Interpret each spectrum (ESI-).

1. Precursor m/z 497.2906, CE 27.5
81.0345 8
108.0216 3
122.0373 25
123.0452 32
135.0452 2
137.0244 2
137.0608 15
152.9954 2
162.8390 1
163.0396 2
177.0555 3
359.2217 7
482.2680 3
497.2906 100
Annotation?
Composition C30H41O6-; not identified further. Estimated probability 0.99.

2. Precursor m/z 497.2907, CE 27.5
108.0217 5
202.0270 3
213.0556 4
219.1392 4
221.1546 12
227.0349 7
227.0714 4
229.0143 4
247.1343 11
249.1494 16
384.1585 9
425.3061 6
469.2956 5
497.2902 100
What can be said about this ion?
Composition C30H41O6-; not identified further. Estimated probability 0.97.

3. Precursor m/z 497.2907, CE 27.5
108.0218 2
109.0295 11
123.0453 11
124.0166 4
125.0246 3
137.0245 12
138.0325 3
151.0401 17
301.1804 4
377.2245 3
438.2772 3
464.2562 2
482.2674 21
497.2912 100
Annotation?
Composition C30H41O6-; not identified further. Estimated probability 1.00.

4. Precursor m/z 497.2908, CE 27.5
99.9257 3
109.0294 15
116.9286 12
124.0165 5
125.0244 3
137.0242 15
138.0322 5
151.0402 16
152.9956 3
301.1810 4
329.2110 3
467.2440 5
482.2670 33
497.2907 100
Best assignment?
Composition C30H41O6-; not identified further. Estimated probability 1.00.

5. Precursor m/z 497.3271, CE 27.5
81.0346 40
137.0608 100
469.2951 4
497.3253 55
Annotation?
Likely formula C31H46O5 ([M-H]-, ion C31H45O5-). Estimated probability 0.98.

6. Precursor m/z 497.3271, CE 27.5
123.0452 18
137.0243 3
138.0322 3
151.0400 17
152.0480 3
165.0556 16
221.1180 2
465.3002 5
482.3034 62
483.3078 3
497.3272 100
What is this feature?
Likely formula C31H46O5 ([M-H]-, ion C31H45O5-). Estimated probability 1.00.

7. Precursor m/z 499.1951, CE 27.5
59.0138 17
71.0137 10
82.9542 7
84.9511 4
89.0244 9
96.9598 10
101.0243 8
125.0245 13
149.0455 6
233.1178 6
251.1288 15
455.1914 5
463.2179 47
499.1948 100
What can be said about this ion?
Likely formula C21H36O11 ([M+Cl]-, ion C21H36ClO11-). Estimated probability 0.91.
Ranked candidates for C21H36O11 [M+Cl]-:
  CC12CCC(C(OC3OC(COC4OCC(O)(CO)C4O)C(O)C(O)C3O)C1)C(C)(C)O2, p=0.08
  CC1(C)C2CC(OC3OC(COC4OCC(O)(CO)C4O)C(O)C(O)C3O)C1(C)CC2O, p=0.07
  something else, p=0.85

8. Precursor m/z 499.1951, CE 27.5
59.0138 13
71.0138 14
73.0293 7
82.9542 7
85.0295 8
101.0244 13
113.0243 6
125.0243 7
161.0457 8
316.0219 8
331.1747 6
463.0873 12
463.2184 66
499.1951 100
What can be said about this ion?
Likely formula C21H36O11 ([M+Cl]-, ion C21H36ClO11-). Estimated probability 0.93.
Ranked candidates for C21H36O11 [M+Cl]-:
  CC12CCC(C(OC3OC(COC4OCC(O)(CO)C4O)C(O)C(O)C3O)C1)C(C)(C)O2, p=0.08
  CC1(C)C2CC(OC3OC(COC4OCC(O)(CO)C4O)C(O)C(O)C3O)C1(C)CC2O, p=0.07
  something else, p=0.85

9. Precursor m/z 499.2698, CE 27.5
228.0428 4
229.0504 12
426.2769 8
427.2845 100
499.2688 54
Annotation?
Likely formula C29H40O7 ([M-H]-, ion C29H39O7-). Estimated probability 0.99.

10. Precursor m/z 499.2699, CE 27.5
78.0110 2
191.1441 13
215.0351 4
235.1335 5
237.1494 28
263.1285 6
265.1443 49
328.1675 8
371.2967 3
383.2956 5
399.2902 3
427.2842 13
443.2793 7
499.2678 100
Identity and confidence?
Likely formula C29H40O7 ([M-H]-, ion C29H39O7-). Estimated probability 0.98.

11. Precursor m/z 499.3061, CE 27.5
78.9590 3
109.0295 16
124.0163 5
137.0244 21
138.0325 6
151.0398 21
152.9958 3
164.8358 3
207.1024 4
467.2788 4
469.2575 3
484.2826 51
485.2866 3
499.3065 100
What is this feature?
Composition C30H43O6-; not identified further. Likely class: Phenols. Estimated probability 1.00.

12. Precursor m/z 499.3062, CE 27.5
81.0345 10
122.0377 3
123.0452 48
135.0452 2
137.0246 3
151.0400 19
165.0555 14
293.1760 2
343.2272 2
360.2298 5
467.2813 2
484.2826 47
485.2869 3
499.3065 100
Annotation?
Composition C30H43O6-; not identified further. Likely class: Phenols. Estimated probability 1.00.

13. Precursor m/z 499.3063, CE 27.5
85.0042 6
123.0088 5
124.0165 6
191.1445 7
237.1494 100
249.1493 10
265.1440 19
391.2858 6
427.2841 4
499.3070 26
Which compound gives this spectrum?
Composition C30H43O6-; not identified further. Estimated probability 1.00.

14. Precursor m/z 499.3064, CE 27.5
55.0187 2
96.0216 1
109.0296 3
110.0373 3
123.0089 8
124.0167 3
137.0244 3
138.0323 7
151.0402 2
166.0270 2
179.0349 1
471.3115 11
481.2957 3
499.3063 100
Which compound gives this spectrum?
Composition C30H43O6-; not identified further. Estimated probability 1.00.

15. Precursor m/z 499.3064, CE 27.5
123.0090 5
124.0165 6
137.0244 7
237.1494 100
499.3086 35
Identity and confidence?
Composition C30H43O6-; not identified further. Estimated probability 1.00.

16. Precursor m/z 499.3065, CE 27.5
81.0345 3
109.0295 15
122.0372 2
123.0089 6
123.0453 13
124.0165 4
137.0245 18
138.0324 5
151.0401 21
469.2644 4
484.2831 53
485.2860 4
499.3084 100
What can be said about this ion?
Composition C30H43O6-; not identified further. Likely class: Phenols. Estimated probability 1.00.

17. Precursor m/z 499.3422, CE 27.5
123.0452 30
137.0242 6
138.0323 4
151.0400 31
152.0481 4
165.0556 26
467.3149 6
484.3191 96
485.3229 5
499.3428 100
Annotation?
Composition C31H47O5-; not identified further. Estimated probability 0.91.

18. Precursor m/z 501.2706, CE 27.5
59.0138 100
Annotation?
Formula only (level 4): C25H42O10, [M-H]-.

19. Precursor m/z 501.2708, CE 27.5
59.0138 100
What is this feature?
Formula only (level 4): ion C25H41O10-; adduct uncertain.

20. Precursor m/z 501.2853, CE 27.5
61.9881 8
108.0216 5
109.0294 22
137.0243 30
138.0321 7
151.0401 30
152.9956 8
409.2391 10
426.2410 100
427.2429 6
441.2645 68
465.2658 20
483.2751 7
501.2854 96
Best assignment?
Composition C29H41O7-; not identified further. Estimated probability 0.98.

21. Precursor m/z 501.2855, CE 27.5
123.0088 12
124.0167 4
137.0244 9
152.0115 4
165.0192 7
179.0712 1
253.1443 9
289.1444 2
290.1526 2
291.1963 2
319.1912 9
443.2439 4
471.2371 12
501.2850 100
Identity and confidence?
Composition C29H41O7-; not identified further. Estimated probability 0.99.

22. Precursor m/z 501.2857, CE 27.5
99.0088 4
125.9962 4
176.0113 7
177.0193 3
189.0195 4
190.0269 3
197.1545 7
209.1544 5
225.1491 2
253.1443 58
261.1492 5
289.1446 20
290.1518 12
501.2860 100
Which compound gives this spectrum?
Best ion formula, uncertain: C29H41O7-. Estimated probability 0.84.

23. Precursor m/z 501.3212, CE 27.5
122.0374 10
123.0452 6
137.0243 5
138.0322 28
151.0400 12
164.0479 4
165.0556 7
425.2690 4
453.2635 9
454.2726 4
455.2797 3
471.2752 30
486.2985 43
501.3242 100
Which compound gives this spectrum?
Likely formula C30H46O6 ([M-H]-, ion C30H45O6-). Estimated probability 0.98.

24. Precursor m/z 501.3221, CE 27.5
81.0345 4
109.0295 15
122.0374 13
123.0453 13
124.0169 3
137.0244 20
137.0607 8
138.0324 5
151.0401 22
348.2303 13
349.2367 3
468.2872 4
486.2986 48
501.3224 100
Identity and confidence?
Likely formula C30H46O6 ([M-H]-, ion C30H45O6-). Estimated probability 0.99.

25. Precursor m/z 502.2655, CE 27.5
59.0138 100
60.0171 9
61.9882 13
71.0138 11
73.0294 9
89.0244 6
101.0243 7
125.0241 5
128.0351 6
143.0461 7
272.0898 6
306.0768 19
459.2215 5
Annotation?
Composition C24H40NO10-; not identified further. Estimated probability 0.97.

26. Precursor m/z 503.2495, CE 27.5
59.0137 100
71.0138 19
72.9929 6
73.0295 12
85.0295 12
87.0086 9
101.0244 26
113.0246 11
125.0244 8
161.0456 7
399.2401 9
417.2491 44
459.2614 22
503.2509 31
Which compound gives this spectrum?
Likely formula C24H40O11 ([M-H]-, ion C24H39O11-). Likely class: Prenol lipids. Estimated probability 0.91.

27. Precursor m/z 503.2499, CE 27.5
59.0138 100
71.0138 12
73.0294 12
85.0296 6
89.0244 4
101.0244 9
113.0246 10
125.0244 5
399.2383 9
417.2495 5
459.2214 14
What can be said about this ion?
Composition C24H39O11-; not identified further. Likely class: Prenol lipids. Estimated probability 0.99.

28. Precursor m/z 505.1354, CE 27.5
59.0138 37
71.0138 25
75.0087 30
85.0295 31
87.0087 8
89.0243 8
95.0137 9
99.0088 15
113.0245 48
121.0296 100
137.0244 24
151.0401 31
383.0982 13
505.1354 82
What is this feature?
Likely formula C24H26O12 ([M-H]-, ion C24H25O12-). Estimated probability 0.85.

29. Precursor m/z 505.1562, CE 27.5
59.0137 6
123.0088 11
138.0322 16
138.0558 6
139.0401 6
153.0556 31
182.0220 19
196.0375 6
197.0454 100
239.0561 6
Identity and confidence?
Composition C21H29O14-; not identified further. Likely class: Tannins. Estimated probability 1.00.

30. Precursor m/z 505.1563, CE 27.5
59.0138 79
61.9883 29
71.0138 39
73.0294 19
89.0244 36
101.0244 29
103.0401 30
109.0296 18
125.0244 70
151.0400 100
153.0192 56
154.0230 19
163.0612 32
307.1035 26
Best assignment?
Composition C21H29O14-; not identified further. Estimated probability 1.00.

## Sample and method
Species named by the depositors: Ardisia japonica
Mass spectrometer: Q Exactive
Data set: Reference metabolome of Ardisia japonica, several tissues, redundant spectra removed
